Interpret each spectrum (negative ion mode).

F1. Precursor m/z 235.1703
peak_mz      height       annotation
57.0344      130          C3H5O-
59.0139      460          C2H3O2-
73.0295      1510         C3H5O2-
84.0216      130
95.0501      250          C6H7O-
97.0658      160          C6H9O-
177.1285     530          C12H17O- (loss of C3H6O)
191.1441     390          C13H19O- (loss of C2H4O)
207.1392     1080         C13H19O2- (loss of C2H4)
235.1703     10000        precursor
Interpretation: Composition C15H23O2-; not identified further. Class: Prenol lipids. CE 27.5.

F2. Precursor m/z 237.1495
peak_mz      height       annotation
59.0139      420          C2H3O2-
70.9697      80
77.9201      70
83.0503      160          C5H7O-
165.1282     480          C11H17O- (loss of C3H4O2)
185.1947     90
193.1600     770          C13H21O- (loss of CO2)
209.1546     760          C13H21O2- (loss of CO)
219.1386     120          C14H19O2- (loss of H2O)
237.1496     10000        precursor
Interpretation: Composition C14H21O3-; not identified further. CE 27.5.

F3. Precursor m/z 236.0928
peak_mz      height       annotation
72.0454      1500         C3H6NO-
72.9931      8750         C2HO3-
73.0294      2390         C3H5O2-
119.0503     1160         C8H7O-
144.0455     1281         C9H6NO- (loss of C3H8O3)
162.0927     2360         C10H12NO- (loss of C2H2O3)
180.0669     1670         C9H10NO3- (loss of C3H4O)
190.0875     3811         C11H12NO2- (loss of CH2O2)
218.0824     1120         C12H12NO3- (loss of H2O)
236.0929     10000        precursor
Interpretation: Composition C12H14NO4-; not identified further. Class: Benzene and substituted derivatives. CE 27.5.

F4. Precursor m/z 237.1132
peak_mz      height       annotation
87.0453      460          C4H7O2-
89.0606      460          C4H9O2-
121.0295     910          C7H5O2-
122.0373     200          C7H6O2-•
135.0451     170          C8H7O2-
150.0323     310          C8H6O3-•
178.0640     230          C10H10O3-•
181.0871     680          C10H13O3- (loss of C3H4O)
219.1022     150          C13H15O3- (loss of H2O)
237.1132     10000        precursor
Interpretation: Composition C13H17O4-; not identified further. CE 27.5.

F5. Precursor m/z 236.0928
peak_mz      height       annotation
96.0457      1530         C5H6NO-
123.0327     9038         C6H5NO2-•
124.0403     3230         C6H6NO2-
138.0197     2939         C6H4NO3- (loss of C6H10O)
139.0277     970
140.0354     10000        C6H6NO3- (loss of C6H8O)
151.0275     6621         C7H5NO3-•
152.0352     3721         C7H6NO3- (*C1OC12C(=O)CC(C)=NC2=O)
208.0981     6021         C11H14NO3- (loss of CO)
236.0926     3401         precursor
Interpretation: Level 2: C12H15NO4 | [M-H]- | CC1=NC(=O)C2(OC2C(=O)CC(C)C)C(=O)C1. CE 27.5.

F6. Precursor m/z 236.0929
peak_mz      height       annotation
59.0139      9971         C2H3O2-
72.0455      5659         C3H6NO-
72.9931      10000        C2HO3-
119.0503     2061         C8H7O-
132.0818     3301         C9H10N-
162.0925     3191         C10H12NO- (loss of C2H2O3)
176.0716     2949         C10H10NO2- (loss of C2H4O2)
194.0823     2180         C10H12NO3- (loss of C2H2O)
218.0822     5601         C12H12NO3- (loss of H2O)
236.0929     5591         precursor
Interpretation: Composition C12H14NO4-; not identified further. Class: Carboxylic acids and derivatives. CE 27.5.

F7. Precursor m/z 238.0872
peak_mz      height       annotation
102.0348     1180         C7H4N-
104.0508     2690         C7H6N-
117.0348     2090         C8H5O-
118.0301     440          C7H4NO-
132.0458     2881         C8H6NO-
135.0450     980          C8H7O2-
160.0392     380
210.0925     10000        C14H12NO- (loss of CO)
220.0776     1930         C15H10NO- (loss of H2O)
238.0876     6582         precursor
Interpretation: Ion C15H12NO2-, likely [M-H]- of C15H13NO2; structure open. CE 27.5.
Chance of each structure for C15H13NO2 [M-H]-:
  2,5-diphenyl-3H-1,3-oxazol-2-ol, OC1(c2ccccc2)NC=C(c2ccccc2)O1, p=0.05
  N-[(1S)-2-oxo-1-phenylethyl]benzamide, O=CC(NC(=O)c1ccccc1)c1ccccc1, p=0.05
  other, p=0.90

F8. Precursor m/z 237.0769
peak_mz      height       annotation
73.0296      2510         C3H5O2-
87.0451      3660         C4H7O2-
89.0608      7090         C4H9O2-
121.0295     6260         C7H5O2-
149.0245     1720         C8H5O3- (loss of C4H8O2)
149.0609     1410         C9H9O2- (loss of C3H4O3)
167.0350     10000        C8H7O4- (loss of C4H6O)
193.0508     6982         C10H9O4- (loss of C2H4O)
207.1388     2350
237.0773     3000         precursor
Interpretation: Ion C12H13O5-, likely [M-H]- of C12H14O5; structure open. Class: Benzene and substituted derivatives. CE 27.5.
Chance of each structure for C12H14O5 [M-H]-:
  CC(O)C(C)OC(=O)c1ccccc1C(=O)O (in silico), p=0.20
  2-tert-butylperoxycarbonylbenzoic acid, CC(C)(C)OOC(=O)c1ccccc1C(=O)O, p=0.05
  2-(2-hydroxy-2-methylpropoxy)carbonylbenzoic acid, CC(C)(O)COC(=O)c1ccccc1C(=O)O, p=0.04
  other, p=0.71

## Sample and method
Study organism: Taxus wallichiana var. chinensis
Instrument: Q Exactive
Project: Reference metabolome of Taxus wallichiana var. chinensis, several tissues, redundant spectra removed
